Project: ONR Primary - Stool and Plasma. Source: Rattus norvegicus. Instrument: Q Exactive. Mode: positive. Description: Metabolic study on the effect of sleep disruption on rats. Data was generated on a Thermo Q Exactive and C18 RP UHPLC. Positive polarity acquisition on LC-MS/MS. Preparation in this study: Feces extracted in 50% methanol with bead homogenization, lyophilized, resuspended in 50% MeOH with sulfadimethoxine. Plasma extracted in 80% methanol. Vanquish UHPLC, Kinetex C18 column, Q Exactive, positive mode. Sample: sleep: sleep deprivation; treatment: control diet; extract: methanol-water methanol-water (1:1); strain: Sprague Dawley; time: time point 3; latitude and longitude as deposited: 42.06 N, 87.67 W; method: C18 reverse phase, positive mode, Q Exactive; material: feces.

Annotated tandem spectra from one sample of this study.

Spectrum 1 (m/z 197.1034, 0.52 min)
[60.0565,20]
[94.0657,36] [C6H8N+]
[111.0918,6] [C6H11N2+ (C2H2N2O2 lost)]
[120.0446,17] [C7H6NO+ (CH7N3O lost)]
[136.0870,12] [C7H10N3+ (CH3NO2 lost)]
[137.0711,21] [C7H9N2O+ (CH4N2O lost)]
[137.1072,9]
[138.0550,32] [C7H8NO2+ (CH5N3 lost)]
[153.1136,12] [C7H13N4+ (CO2 lost)]
[197.1037,100] [precursor]
Call: Tentative composition C8H13N4O2+. Estimated probability 0.75.

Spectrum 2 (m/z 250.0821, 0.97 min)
[109.0649,9] [C7H9O+]
[137.0596,47] [C8H9O2+]
[155.0706,11] [C8H11O3+ (C3HN3O lost)]
[173.0813,17]
[178.0614,26] [C8H8N3O2+ (C3H4O2 lost)]
[186.0665,27] [C10H8N3O+ (CH2O2 + H2O lost)]
[204.0771,20] [C10H10N3O2+ (CH2O2 lost)]
[232.0718,100] [C11H10N3O3+ (H2O lost)]
[233.0841,20]
[250.0817,20] [precursor]
Call: Ion formula C11H12N3O4+; adduct and structure open. Estimated probability 0.99.

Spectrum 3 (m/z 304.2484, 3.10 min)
[67.0551,12] [C5H7+]
[70.0660,12] [C4H8N+]
[81.0707,29] [C6H9+]
[95.0861,38] [C7H11+]
[109.1015,23] [C8H13+]
[180.1017,53]
[250.2165,32] [C16H28NO+ (3 H2O lost)]
[268.2276,100] [C16H30NO2+ (2 H2O lost)]
[286.2380,72] [C16H32NO3+ (H2O lost)]
[304.2478,89] [precursor]
Call: Ion C16H34NO4+, likely [M+H]+ of C16H33NO4; structure open. Estimated probability 0.97.

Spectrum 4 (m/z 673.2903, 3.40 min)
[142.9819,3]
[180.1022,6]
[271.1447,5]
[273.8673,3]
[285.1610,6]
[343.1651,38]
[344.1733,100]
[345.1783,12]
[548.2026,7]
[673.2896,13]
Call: Unknown.

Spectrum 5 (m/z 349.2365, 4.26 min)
[95.0860,26] [C7H11+]
[105.0702,25] [C8H9+]
[107.0860,31] [C8H11+]
[119.0861,25] [C9H11+]
[131.0857,25] [C10H11+]
[147.1168,52] [C11H15+]
[295.2049,28]
[313.2163,35] [C21H29O2+ (2 H2O lost)]
[331.2267,53] [C21H31O3+ (H2O lost)]
[349.2384,100] [precursor]
Call: Level 3: related to the [M+H]+ ion of Alfaxalone, CC(=O)C1CCC2C3CCC4CC(O)CCC4(C)C3C(=O)CC12C, with +O (+15.9949 Da). So [M+H]+ of C21H32O4. The scaffold is a hypothesis.
